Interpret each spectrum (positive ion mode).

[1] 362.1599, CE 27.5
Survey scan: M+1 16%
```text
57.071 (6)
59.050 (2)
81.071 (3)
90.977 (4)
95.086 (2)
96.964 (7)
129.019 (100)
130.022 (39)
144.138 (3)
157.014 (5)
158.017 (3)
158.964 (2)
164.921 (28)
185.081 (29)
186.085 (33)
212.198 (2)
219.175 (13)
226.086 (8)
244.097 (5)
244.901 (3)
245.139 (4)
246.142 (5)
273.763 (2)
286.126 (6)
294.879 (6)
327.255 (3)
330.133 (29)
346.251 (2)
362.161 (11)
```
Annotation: Unknown. tR 0.9 min.

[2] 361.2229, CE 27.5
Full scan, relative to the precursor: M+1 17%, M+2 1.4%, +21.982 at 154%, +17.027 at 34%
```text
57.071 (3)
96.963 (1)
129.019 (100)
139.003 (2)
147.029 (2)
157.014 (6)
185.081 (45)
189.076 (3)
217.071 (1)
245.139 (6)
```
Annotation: Neutral formula C18H32O7 ([M+H]+); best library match Tributyl citrate, SMILES CCCCOC(=O)CC(O)(CC(=O)OCCCC)C(=O)OCCCC. tR 0.9 min.
Annotated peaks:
- m/z 185.081 C9H13O4+
- m/z 157.014 C6H5O5+
- m/z 129.019 C5H5O4+
- m/z 57.071 C4H9+

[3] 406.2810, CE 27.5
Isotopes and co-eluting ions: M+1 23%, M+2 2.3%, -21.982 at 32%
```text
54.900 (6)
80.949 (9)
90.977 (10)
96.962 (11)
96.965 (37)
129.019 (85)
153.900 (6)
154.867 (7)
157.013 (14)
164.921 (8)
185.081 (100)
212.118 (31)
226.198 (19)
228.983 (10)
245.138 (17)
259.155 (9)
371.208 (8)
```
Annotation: C20H40NO7+; most likely C20H36O7 as [M+NH4]+. No structure assigned. Class: Carboxylic acids and derivatives. (p = 0.90). tR 0.9 min.
Annotated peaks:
- m/z 259.155 C13H23O5+
- m/z 185.081 C9H13O4+
- m/z 157.013 C6H5O5+
- m/z 129.019 C5H5O4+
Ranked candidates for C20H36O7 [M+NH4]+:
- CCCCCCOC(=O)C(O)(CC(=O)OCCCC)CC(=O)OCCCC: 20%
- CCCCCCOC(=O)CC(O)(CC(=O)OCCCC)C(=O)OCCCC (in silico): 12%
- not listed: 68%

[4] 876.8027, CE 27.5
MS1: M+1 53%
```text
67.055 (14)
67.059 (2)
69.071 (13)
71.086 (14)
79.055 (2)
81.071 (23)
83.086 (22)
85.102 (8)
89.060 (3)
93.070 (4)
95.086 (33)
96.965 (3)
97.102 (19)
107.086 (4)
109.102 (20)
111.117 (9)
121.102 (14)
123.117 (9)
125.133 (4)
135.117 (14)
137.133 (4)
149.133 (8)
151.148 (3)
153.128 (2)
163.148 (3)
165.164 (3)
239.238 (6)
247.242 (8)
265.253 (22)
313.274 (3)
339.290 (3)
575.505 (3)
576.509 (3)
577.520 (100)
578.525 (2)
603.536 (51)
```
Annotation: Level 3: TG 52:2 | C55H102O6 | [M+NH4]+. tR 1.0 min.
Annotated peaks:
- m/z 603.536 C39H71O4+
- m/z 577.520 C37H69O4+
- m/z 265.253 C18H33O+
- m/z 247.242 C18H31+
- m/z 239.238 C16H31O+
- m/z 137.133 C10H17+
- m/z 111.117 C8H15+
- m/z 109.102 C8H13+
- m/z 107.086 C8H11+
- m/z 97.102 C7H13+
- m/z 95.086 C7H11+
- m/z 85.102 C6H13+
- m/z 83.086 C6H11+
- m/z 81.071 C6H9+
- m/z 71.086 C5H11+
- m/z 69.071 C5H9+
- m/z 67.055 C5H7+

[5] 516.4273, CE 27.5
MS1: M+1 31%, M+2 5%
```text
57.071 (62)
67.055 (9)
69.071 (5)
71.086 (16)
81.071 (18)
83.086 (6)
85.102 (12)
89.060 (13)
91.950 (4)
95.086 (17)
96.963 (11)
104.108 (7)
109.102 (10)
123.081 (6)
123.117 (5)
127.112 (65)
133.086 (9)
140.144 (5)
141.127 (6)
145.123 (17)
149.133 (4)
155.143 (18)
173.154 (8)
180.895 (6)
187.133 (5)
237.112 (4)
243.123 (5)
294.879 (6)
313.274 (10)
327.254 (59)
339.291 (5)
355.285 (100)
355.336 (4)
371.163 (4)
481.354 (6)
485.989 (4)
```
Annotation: C29H58NO6+; most likely C29H54O6 as [M+NH4]+. No structure assigned. Class: Glycerolipids. (p = 0.96). tR 1.0 min.
Annotated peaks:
- m/z 355.285 C21H39O4+
- m/z 339.291 C21H39O3+
- m/z 327.254 C19H35O4+
- m/z 313.274 C19H37O3+
- m/z 243.123 C12H19O5+
- m/z 187.133 C10H19O3+
- m/z 173.154 C10H21O2+
- m/z 155.143 C10H19O+
- m/z 145.123 C8H17O2+
- m/z 141.127 C9H17O+
- m/z 127.112 C8H15O+
- m/z 123.081 C8H11O+
- m/z 109.102 C8H13+
- m/z 95.086 C7H11+
- m/z 85.102 C6H13+
- m/z 83.086 C6H11+
- m/z 81.071 C6H9+
- m/z 71.086 C5H11+
- m/z 69.071 C5H9+
- m/z 67.055 C5H7+
- m/z 57.071 C4H9+

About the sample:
Source: Homo sapiens
Mass spectrometer: Thermo Q Exactive Orbitrap
Preparation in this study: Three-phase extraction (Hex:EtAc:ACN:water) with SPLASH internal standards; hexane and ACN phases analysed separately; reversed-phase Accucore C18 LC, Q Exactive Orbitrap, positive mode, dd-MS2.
Material: adipose tissue
Extract: hexane phase (neutral lipids)
Clinical group: healthy
This injection: sample source: Gluteal WAT; extraction phase: HEX
Dataset: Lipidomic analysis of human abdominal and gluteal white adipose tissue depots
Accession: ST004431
